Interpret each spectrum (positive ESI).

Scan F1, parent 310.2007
>10%: 139.039 [C7H7O3+ (loss of C10H21NO)], 140.034 [C6H6NO3+ (loss of C11H22O)], 154.050 [C7H8NO3+ (loss of C10H20O)], 168.066 [C8H10NO3+ (loss of C9H18O)], 196.097 [C10H14NO3+ (loss of C7H14O)], 222.113 [C12H16NO3+ (loss of C5H12O)], 278.175 [C16H24NO3+ (loss of CH4O)], 292.191 [C17H26NO3+ (loss of H2O)], 293.191. <10%: 83.049 [C5H7O+], 97.101 [C7H13+], 157.101 [C12H13+ (loss of C5H15NO4)], 158.109, 169.060, 171.117, 182.081 [C9H12NO3+ (loss of C8H16O)], 208.097, 265.107.
ID: The ion is C17H28NO4+. Retention 5.3 min.

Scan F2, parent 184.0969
>10%: 125.060 [C7H9O2+ (loss of C2H5NO)], 139.075 [C8H11O2+ (loss of CH3NO)], 167.070 [C9H11O3+ (loss of NH3)], 184.097 [C9H14NO3+ (precursor)]. <10%: 72.081 [C4H10N+ (loss of C5H4O3)], 81.070 [C6H9+ (loss of C3H5NO3)], 83.049 [C5H7O+ (loss of C4H7NO2)], 93.070 [C7H9+ (loss of C2H5NO3)], 97.065 [C6H9O+ (loss of C3H5NO2)], 111.080 [C7H11O+ (loss of C2H3NO2)], 121.065 [C8H9O+ (loss of CH5NO2)], 124.076 [C7H10NO+ (loss of C2H4O2)], 140.079, 142.050 [C6H8NO3+ (loss of C3H6)], 142.086 [C7H12NO2+ (loss of C2H2O)], 157.086 [C8H13O3+ (loss of HCN)], 157.101, 166.086 [C9H12NO2+ (loss of H2O)].
ID: Ion C9H14NO3+, likely [M+H]+ of C9H13NO3; structure open. Retention 5.3 min.
Possible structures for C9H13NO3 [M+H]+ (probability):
  3-Aipta, CC(=O)C1=C(O)C(C(C)C)NC1=O (0.15)
  other (0.85)

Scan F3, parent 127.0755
>10%: 81.070 [C6H9+ (loss of CH2O2)], 109.065 [C7H9O+ (loss of H2O)], 127.075 [C7H11O2+ (precursor)]. <10%: 53.039, 55.055, 57.034, 69.034, 71.049 [C4H7O+ (loss of C3H4O)], 79.054 [C6H7+ (loss of CH4O2)], 82.065, 82.073, 85.029, 85.051, 85.065 [C5H9O+ (loss of C2H2O)], 99.044, 99.080 [C6H11O+ (loss of CO)], 109.029, 110.068.
ID: The ion is C7H11O2+. Retention 5.3 min.

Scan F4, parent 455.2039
>10%: 283.094 [C15H16NaO4+ (loss of C9H16O3)], 425.193 [C23H30NaO6+ (loss of CH2O)], 455.205 [C24H32NaO7+ (precursor)]. <10%: 136.062, 207.102 [C12H15O3+], 219.101 [C13H15O3+], 237.075, 277.088, 284.098, 297.110 [C16H18NaO4+ (loss of C8H14O3)], 298.117 [C16H19NaO4+•], 299.124, 361.141, 393.166, 411.177 [C22H28NaO6+ (loss of C2H4O)], 418.257, 426.197, 436.265.
ID: Ion C24H32NaO7+, likely [M+Na]+ of C24H32O7; structure open. Retention 5.3 min.

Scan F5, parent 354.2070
>10%: 216.066 [C12H10NO3+ (loss of C10H18)], 230.081 [C13H12NO3+ (loss of C9H16)], 244.097 [C14H14NO3+ (loss of C8H14)], 258.113 [C15H16NO3+ (loss of C7H12)], 284.128 [C17H18NO3+ (loss of C5H10)], 354.206 [C22H28NO3+ (precursor)]. <10%: 55.055, 69.070, 81.070, 97.101, 139.039, 217.069, 231.084, 256.097, 259.116, 270.113, 272.128, 298.144.
ID: C22H27NO3, [M+H]+, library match (level 2). SMILES CC12CC(C)CC(C)C1c1c(c(-c3ccc(O)cc3)c[nH]c1=O)OC2C. Retention 5.3 min.

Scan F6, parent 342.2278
>10%: 81.070 [C6H9+], 95.086 [C7H11+], 137.133 [C10H17+], 139.039 [C7H7O3+], 165.127 [C11H17O+ (loss of C7H15NO4)], 243.159 [C13H23O4+ (loss of C5H9NO)], 342.226 [C18H32NO5+ (precursor)]. <10%: 69.070, 78.055 [C2H8NO2+], 83.049, 100.076 [C5H10NO+], 109.101 [C8H13+], 123.080, 138.136, 140.042, 147.117, 183.138 [C11H19O2+ (loss of C7H13NO3)], 300.217 [C16H30NO4+ (loss of C2H2O)].
ID: The ion is C18H32NO5+. Retention 5.3 min.

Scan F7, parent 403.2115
>10%: 71.049 [C4H7O+], 83.049 [C5H7O+], 89.060, 139.039 [C7H7O3+], 143.086 [C11H11+], 161.096 [C11H13O+], 167.070 [C9H11O3+], 191.070 [C11H11O3+], 193.086 [C11H13O3+], 259.133 [C16H19O3+ (loss of C7H12O3)], 285.148 [C18H21O3+ (loss of C5H10O3)], 297.149 [C19H21O3+ (loss of C4H10O3)], 315.159 [C19H23O4+ (loss of C4H8O2)], 403.212 [C23H31O6+ (precursor)]. <10%: 131.086 [C10H11+], 151.075 [C9H11O2+], 179.070 [C10H11O3+], 221.081 [C12H13O4+ (loss of C11H18O2)].
ID: C23H30O6, seen as [M+H]+. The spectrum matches Citreoviridin, C(C=CC=CC(C)=CC1(C)OC(C)C(C)(O)C1O)=Cc1oc(=O)cc(OC)c1C (MSI level 2). Ambiguous: Citreoviridin 1b (COc1cc(C=CC=CC=CC(C)=CC2(C)OC(C)C(C)(O)C2O)oc(=O)c1C) fits too. Retention 5.4 min.

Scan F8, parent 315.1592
>10%: 83.049 [C5H7O+], 109.065 [C7H9O+], 125.023 [C6H5O3+ (loss of C13H18O)], 131.086 [C10H11+ (loss of C9H12O4)], 133.101 [C10H13+ (loss of C9H10O4)], 137.096 [C9H13O+ (loss of C10H10O3)], 139.039 [C7H7O3+ (loss of C12H16O)], 143.086 [C11H11+ (loss of C8H12O4)], 151.075 [C9H11O2+ (loss of C10H12O2)], 157.101 [C12H13+ (loss of C7H10O4)], 161.096 [C11H13O+ (loss of C8H10O3)], 165.091 [C10H13O2+ (loss of C9H10O2)], 167.071 [C9H11O3+ (loss of C10H12O)], 179.071 [C10H11O3+ (loss of C9H12O)], 191.071 [C11H11O3+ (loss of C8H12O)], 193.086 [C11H13O3+ (loss of C8H10O)], 297.149 [C19H21O3+ (loss of H2O)], 315.159 [C19H23O4+ (precursor)].
ID: The ion is C19H23O4+. Retention 5.4 min.

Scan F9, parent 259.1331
>10%: 83.049 [C5H7O+ (loss of C11H12O2)], 93.070 [C7H9+ (loss of C9H10O3)], 105.070 [C8H9+ (loss of C8H10O3)], 119.086 [C9H11+ (loss of C7H8O3)], 139.039 [C7H7O3+ (loss of C9H12)], 147.080 [C10H11O+ (loss of C6H8O2)], 167.070 [C9H11O3+ (loss of C7H8)], 199.112 [C14H15O+ (loss of C2H4O2)], 217.086 [C13H13O3+ (loss of C3H6)], 231.138 [C15H19O2+ (loss of CO)], 259.133 [C16H19O3+ (precursor)]. <10%: 91.054 [C7H7+ (loss of C9H12O3)], 125.023 [C6H5O3+ (loss of C10H14)], 125.060 [C7H9O2+ (loss of C9H10O)], 153.055 [C8H9O3+ (loss of C8H10)], 171.117 [C13H15+ (loss of C3H4O3)], 181.101 [C14H13+ (loss of C2H6O3)], 227.107 [C15H15O2+ (loss of CH4O)].
ID: The ion is C16H19O3+. Retention 5.4 min.

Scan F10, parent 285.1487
>10%: 83.049 [C5H7O+], 107.086 [C8H11+ (loss of C10H10O3)], 119.086 [C9H11+ (loss of C9H10O3)], 131.086 [C10H11+ (loss of C8H10O3)], 139.039 [C7H7O3+ (loss of C11H14)], 191.070 [C11H11O3+ (loss of C7H10)], 285.149 [C18H21O3+ (precursor)]. <10%: 91.054 [C7H7+ (loss of C11H14O3)], 145.101 [C11H13+ (loss of C7H8O3)], 151.075 [C9H11O2+ (loss of C9H10O)], 167.070 [C9H11O3+ (loss of C9H10)], 173.096 [C12H13O+ (loss of C6H8O2)], 179.070 [C10H11O3+ (loss of C8H10)], 207.117 [C16H15+ (loss of C2H6O3)], 216.066, 225.127 [C16H17O+ (loss of C2H4O2)], 226.135 [C16H18O+•], 243.102 [C15H15O3+ (loss of C3H6)].
ID: The ion is C18H21O3+. Retention 5.4 min.

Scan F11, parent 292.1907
>10%: 154.050 [C7H8NO3+ (loss of C10H18)], 168.066 [C8H10NO3+ (loss of C9H16)], 196.097 [C10H14NO3+ (loss of C7H12)], 292.191 [C17H26NO3+ (precursor)]. <10%: 55.055, 69.070, 97.101, 123.031, 136.039 [C7H6NO2+ (loss of C10H20O)], 150.055 [C8H8NO2+ (loss of C9H18O)], 155.053, 162.055 [C9H8NO2+ (loss of C8H18O)], 182.081 [C9H12NO3+ (loss of C8H14)], 194.081 [C10H12NO3+ (loss of C7H14)], 197.100, 208.097 [C11H14NO3+ (loss of C6H12)], 222.113 [C12H16NO3+ (loss of C5H10)], 257.081.
ID: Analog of 2-hydroxy-6,6a,8,10-tetramethyl-6,7,8,9,10,10a-hexahydroisochromeno[4,3-c]pyridin-1-one (CC1CC(C)C2c3c(ccn(O)c3=O)OC(C)C2(C)C1); mass difference +14.0157, +CH2. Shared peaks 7, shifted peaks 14. So [M+H]+ of C17H25NO3. Probably one more CH2 (methylated form or homolog); the site is not known. Retention 5.4 min.

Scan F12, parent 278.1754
>10%: 140.034 [C6H6NO3+ (loss of C10H18)], 154.050 [C7H8NO3+ (loss of C9H16)], 278.175 [C16H24NO3+ (precursor)]. <10%: 55.055 [C4H7+], 69.070 [C5H9+], 81.070, 95.086, 97.101 [C7H13+ (loss of C9H11NO3)], 141.038, 155.053, 168.065 [C8H10NO3+ (loss of C8H14)], 180.066, 182.081 [C9H12NO3+ (loss of C7H12)], 194.081 [C10H12NO3+ (loss of C6H12)], 196.097 [C10H14NO3+ (loss of C6H10)], 208.097 [C11H14NO3+ (loss of C5H10)], 222.112, 260.164 [C16H22NO2+ (loss of H2O)].
ID: The ion is C16H24NO3+. Retention 5.4 min.

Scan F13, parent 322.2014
>10%: 168.066 [C8H10NO3+ (loss of C10H18O)], 180.065 [C9H10NO3+ (loss of C9H18O)], 208.097 [C11H14NO3+ (loss of C7H14O)], 276.159 [C16H22NO3+ (loss of C2H6O)], 291.183 [C17H25NO3+•], 322.201 [C18H28NO4+ (precursor)]. <10%: 137.133 [C10H17+ (loss of C8H11NO4)], 154.050 [C7H8NO3+ (loss of C11H20O)], 155.058, 184.061 [C8H10NO4+ (loss of C10H18)], 194.081 [C10H12NO3+ (loss of C8H16O)], 195.089, 220.097 [C12H14NO3+ (loss of C6H14O)], 222.112 [C12H16NO3+ (loss of C6H12O)], 234.112 [C13H16NO3+ (loss of C5H12O)], 274.180 [C17H24NO2+ (loss of CH4O2)], 290.175 [C17H24NO3+ (loss of CH4O)], 292.186.
ID: Ion C18H28NO4+, likely [M+H]+ of C18H27NO4; structure open. Retention 5.4 min.

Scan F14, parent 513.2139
>10%: 120.081 [C8H10N+], 131.049 [C9H7O+], 145.076 [C9H9N2+], 261.102 [C17H13N2O+], 262.180, 275.118 [C18H15N2O+], 276.121, 330.124 [C20H16N3O2+ (loss of C9H13NO3)], 495.203 [C29H27N4O4+ (loss of H2O)]. <10%: 103.054, 157.076, 233.108 [C16H13N2+], 262.108, 263.118 [C17H15N2O+], 263.183, 302.128, 477.192 [C29H25N4O3+ (loss of 2 H2O)], 496.206.
ID: Ion C29H29N4O5+, likely [M+H]+ of C29H28N4O5; structure open. Retention 5.5 min.

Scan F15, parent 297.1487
>10%: 83.049 [C5H7O+], 139.039 [C7H7O3+ (loss of C12H14)], 140.034, 143.086 [C11H11+ (loss of C8H10O3)], 154.050, 181.068, 278.175, 297.148 [C19H21O3+ (precursor)]. <10%: 119.086 [C9H11+ (loss of C10H10O3)], 131.086 [C10H11+ (loss of C9H10O3)], 133.065 [C9H9O+ (loss of C10H12O2)], 144.094 [C11H12+•], 157.101 [C12H13+ (loss of C7H8O3)], 167.070 [C9H11O3+ (loss of C10H10)], 185.096 [C13H13O+ (loss of C6H8O2)], 237.127 [C17H17O+ (loss of C2H4O2)], 238.135 [C17H18O+•], 279.178.
ID: The ion is C19H21O3+. Retention 5.5 min.

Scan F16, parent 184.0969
>10%: 125.060 [C7H9O2+ (loss of C2H5NO)], 139.075 [C8H11O2+ (loss of CH3NO)], 167.070 [C9H11O3+ (loss of NH3)], 184.097 [C9H14NO3+ (precursor)]. <10%: 72.081 [C4H10N+ (loss of C5H4O3)], 81.070 [C6H9+ (loss of C3H5NO3)], 83.049 [C5H7O+ (loss of C4H7NO2)], 93.070 [C7H9+ (loss of C2H5NO3)], 97.065 [C6H9O+ (loss of C3H5NO2)], 111.080 [C7H11O+ (loss of C2H3NO2)], 121.065 [C8H9O+ (loss of CH5NO2)], 124.076 [C7H10NO+ (loss of C2H4O2)], 140.079, 142.050 [C6H8NO3+ (loss of C3H6)], 142.086 [C7H12NO2+ (loss of C2H2O)], 157.086 [C8H13O3+ (loss of HCN)], 165.091, 166.086 [C9H12NO2+ (loss of H2O)].
ID: Ion C9H14NO3+, likely [M+H]+ of C9H13NO3; structure open. Retention 5.5 min.
Possible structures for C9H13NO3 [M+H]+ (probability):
  3-Aipta, CC(=O)C1=C(O)C(C(C)C)NC1=O (0.15)
  other (0.85)

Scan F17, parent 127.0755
>10%: 81.070 [C6H9+ (loss of CH2O2)], 109.065 [C7H9O+ (loss of H2O)], 127.075 [C7H11O2+ (precursor)]. <10%: 55.055, 57.034 [C3H5O+ (loss of C4H6O)], 71.049 [C4H7O+ (loss of C3H4O)], 79.054 [C6H7+ (loss of CH4O2)], 82.065, 82.073, 85.029, 85.051, 85.065 [C5H9O+ (loss of C2H2O)], 86.096, 99.044, 99.081 [C6H11O+ (loss of CO)], 100.076, 109.029, 110.068.
ID: The ion is C7H11O2+. May be an in-source fragment. Retention 5.5 min.

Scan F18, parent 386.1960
>10%: 139.039 [C7H7O3+], 204.066 [C11H10NO3+ (loss of C11H18O2)], 216.066 [C12H10NO3+ (loss of C10H18O2)], 220.060 [C11H10NO4+ (loss of C11H18O)], 232.061 [C12H10NO4+ (loss of C10H18O)], 246.040 [C12H8NO5+ (loss of C10H20)], 246.076 [C13H12NO4+ (loss of C9H16O)], 258.076 [C14H12NO4+ (loss of C8H16O)], 260.092 [C14H14NO4+ (loss of C8H14O)], 264.050, 276.087 [C14H14NO5+ (loss of C8H14)], 298.107 [C17H16NO4+ (loss of C5H12O)], 312.123 [C18H18NO4+ (loss of C4H10O)], 339.159 [C21H23O4+ (loss of CH5NO)], 354.206, 368.185 [C22H26NO4+ (loss of H2O)], 369.190, 386.198 [C22H28NO5+ (precursor)].
ID: Ion C22H28NO5+, likely [M+H]+ of C22H27NO5; structure open. Retention 5.5 min.
Possible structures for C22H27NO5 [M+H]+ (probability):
  CC=C(C)CC(C)CC(C)C(=O)c1c(O)c(-c2ccc(O)cc2)cn(O)c1=O (in silico) (0.10)
  other (0.90)

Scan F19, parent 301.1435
>10%: 83.049 [C5H7O+], 105.070 [C8H9+ (loss of C10H12O4)], 109.065 [C7H9O+ (loss of C11H12O3)], 119.086 [C9H11+ (loss of C9H10O4)], 139.039 [C7H7O3+ (loss of C11H14O)], 147.080 [C10H11O+ (loss of C8H10O3)], 167.070 [C9H11O3+ (loss of C9H10O)], 217.086 [C13H13O3+ (loss of C5H8O)], 259.133 [C16H19O3+ (loss of C2H2O)], 260.136, 301.144 [C18H21O4+ (precursor)]. <10%: 93.070 [C7H9+], 151.075 [C9H11O2+ (loss of C9H10O2)], 179.070 [C10H11O3+ (loss of C8H10O)], 191.070 [C11H11O3+ (loss of C7H10O)], 199.112 [C14H15O+ (loss of C4H6O3)], 231.138 [C15H19O2+ (loss of C3H2O2)], 243.102 [C15H15O3+ (loss of C3H6O)].
ID: The ion is C18H21O4+. Retention 5.5 min.

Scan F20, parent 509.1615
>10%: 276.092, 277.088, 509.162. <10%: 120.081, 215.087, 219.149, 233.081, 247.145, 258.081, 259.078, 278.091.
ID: Not annotated. Retention 5.6 min.

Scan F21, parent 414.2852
>10%: 60.045 [C2H6NO+], 74.024 [C2H4NO2+], 81.070 [C6H9+], 95.086 [C7H11+], 104.034 [C3H6NO3+], 109.101 [C8H13+], 119.086 [C9H11+], 121.101 [C9H13+], 124.039 [C6H6NO2+], 133.101 [C10H13+], 219.102 [C13H15O3+ (loss of C9H25NO3)], 257.226 [C19H29+ (loss of C3H11NO6)], 261.222 [C18H29O+ (loss of C4H11NO5)], 290.248 [C19H32NO+ (loss of C3H8O5)], 292.264 [C19H34NO+ (loss of C3H6O5)], 318.243 [C20H32NO2+ (loss of C2H8O4)], 336.253 [C20H34NO3+ (loss of C2H6O3)], 396.274 [C22H38NO5+ (loss of H2O)].
ID: Ion C22H40NO6+, likely [M+H]+ of C22H39NO6; structure open. Retention 5.6 min.

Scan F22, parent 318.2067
>10%: 81.070 [C6H9+], 95.086 [C7H11+], 121.065 [C8H9O+ (loss of C11H19NO2)], 123.117 [C9H15+ (loss of C10H13NO3)], 154.050 [C7H8NO3+ (loss of C12H20)], 162.055 [C9H8NO2+ (loss of C10H20O)], 165.164 [C12H21+ (loss of C7H7NO3)], 168.065 [C8H10NO3+ (loss of C11H18)], 182.081 [C9H12NO3+ (loss of C10H16)], 196.097 [C10H14NO3+ (loss of C9H14)], 222.113 [C12H16NO3+ (loss of C7H12)], 318.207 [C19H28NO3+ (precursor)]. <10%: 123.031, 124.040 [C6H6NO2+ (loss of C13H22O)], 139.039 [C7H7O3+ (loss of C12H21N)], 152.070 [C8H10NO2+ (loss of C11H18O)], 230.118 [C14H16NO2+ (loss of C5H12O)], 272.081.
ID: The ion is C19H28NO3+. Retention 5.6 min.

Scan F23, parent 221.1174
>10%: 105.070 [C8H9+ (loss of C5H8O3)], 143.086 [C11H11+ (loss of C2H6O3)], 145.101 [C11H13+ (loss of C2H4O3)], 161.096 [C11H13O+ (loss of C2H4O2)], 171.080 [C12H11O+ (loss of CH6O2)], 175.112 [C12H15O+ (loss of CH2O2)], 221.117 [C13H17O3+ (precursor)]. <10%: 117.070 [C9H9+ (loss of C4H8O3)], 119.086 [C9H11+ (loss of C4H6O3)], 123.080 [C8H11O+ (loss of C5H6O2)], 125.023 [C6H5O3+ (loss of C7H12)], 133.101 [C10H13+ (loss of C3H4O3)], 147.080 [C10H11O+ (loss of C3H6O2)], 151.075 [C9H11O2+ (loss of C4H6O)], 162.055, 162.104 [C11H14O+•], 189.091 [C12H13O2+ (loss of CH4O)], 203.107 [C13H15O2+ (loss of H2O)].
ID: Ion C13H17O3+, likely [M+H]+ of C13H16O3; structure open. Retention 5.6 min.

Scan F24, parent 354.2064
>10%: 216.066 [C12H10NO3+ (loss of C10H18)], 354.206 [C22H28NO3+ (precursor)]. <10%: 97.101, 217.069, 230.081 [C13H12NO3+ (loss of C9H16)], 244.097 [C14H14NO3+ (loss of C8H14)], 256.097, 258.112 [C15H16NO3+ (loss of C7H12)], 259.116, 284.128 [C17H18NO3+ (loss of C5H10)], 285.131.
ID: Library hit: C1C(C)CC2(C)C(C)Oc3c(-c4ccc(O)cc4)c[nH]c(=O)c3C2C1C; C22H27NO3; [M+H]+. Retention 5.6 min.

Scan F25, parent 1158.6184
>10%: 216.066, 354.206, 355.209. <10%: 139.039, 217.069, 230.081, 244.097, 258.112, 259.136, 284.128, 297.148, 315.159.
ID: Not annotated. Retention 5.6 min.

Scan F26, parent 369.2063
>10%: 83.049 [C5H7O+], 109.101 [C8H13+], 111.080 [C7H11O+], 119.086 [C9H11+], 139.039 [C7H7O3+], 143.086 [C11H11+], 157.101 [C12H13+], 167.070 [C9H11O3+], 179.071 [C10H11O3+ (loss of C13H18O)], 193.086 [C11H13O3+ (loss of C12H16O)], 197.133 [C15H17+ (loss of C8H12O4)], 220.060, 232.060, 246.076, 297.148 [C19H21O3+ (loss of C4H8O)], 312.123, 350.176, 351.196 [C23H27O3+ (loss of H2O)].
ID: The ion is C23H29O4+. Retention 5.6 min.

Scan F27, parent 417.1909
>10%: 83.049 [C5H7O+], 139.039 [C7H7O3+], 143.086 [C11H11+], 152.071, 153.079, 165.091 [C10H13O2+], 167.070 [C9H11O3+], 183.102 [C10H15O3+], 193.086 [C11H13O3+], 207.102 [C12H15O3+], 217.086 [C13H13O3+], 219.101 [C13H15O3+ (loss of C10H14O4)], 220.105, 233.117 [C14H17O3+ (loss of C9H12O4)], 235.096 [C13H15O4+ (loss of C10H14O3)], 376.188 [C21H28O6+•], 393.132, 417.188 [C23H29O7+ (precursor)].
ID: Ion C23H29O7+, likely [M+H]+ of C23H28O7; structure open. Retention 5.6 min.
Possible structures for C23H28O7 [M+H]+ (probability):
  COc1cc(=O)oc(C=CC=CC=CC2(C)OC3(C)C(C)OC(C)(C2=O)C3O)c1C (0.15)
  other (0.85)

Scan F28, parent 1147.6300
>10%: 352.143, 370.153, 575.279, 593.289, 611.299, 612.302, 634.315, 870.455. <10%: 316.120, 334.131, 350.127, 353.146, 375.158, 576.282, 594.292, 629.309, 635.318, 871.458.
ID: No confident match or formula. Retention 5.6 min.

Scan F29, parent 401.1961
>10%: 83.049 [C5H7O+], 139.039 [C7H7O3+], 147.080 [C10H11O+], 167.070 [C9H11O3+], 179.070 [C10H11O3+], 189.091 [C12H13O2+], 191.070 [C11H11O3+], 211.112 [C15H15O+ (loss of C8H14O5)], 245.117 [C15H17O3+ (loss of C8H12O3)], 301.143 [C18H21O4+ (loss of C5H8O2)], 302.147, 329.138 [C19H21O5+ (loss of C4H8O)], 365.174 [C23H25O4+ (loss of 2 H2O)], 383.185 [C23H27O5+ (loss of H2O)], 401.196 [C23H29O6+ (precursor)]. <10%: 119.086 [C9H11+], 151.075 [C9H11O2+], 175.075 [C11H11O2+].
ID: The ion is C23H29O6+. Retention 5.8 min.

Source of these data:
Study organism: Alternaria
MS platform: Q Exactive
Preparation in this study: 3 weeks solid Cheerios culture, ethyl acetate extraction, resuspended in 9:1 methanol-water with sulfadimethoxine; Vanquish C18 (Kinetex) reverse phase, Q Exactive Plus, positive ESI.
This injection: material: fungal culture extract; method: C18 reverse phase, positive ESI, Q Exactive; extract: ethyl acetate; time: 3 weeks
Project: Chemical and Genetic Fungal Diversity
MassIVE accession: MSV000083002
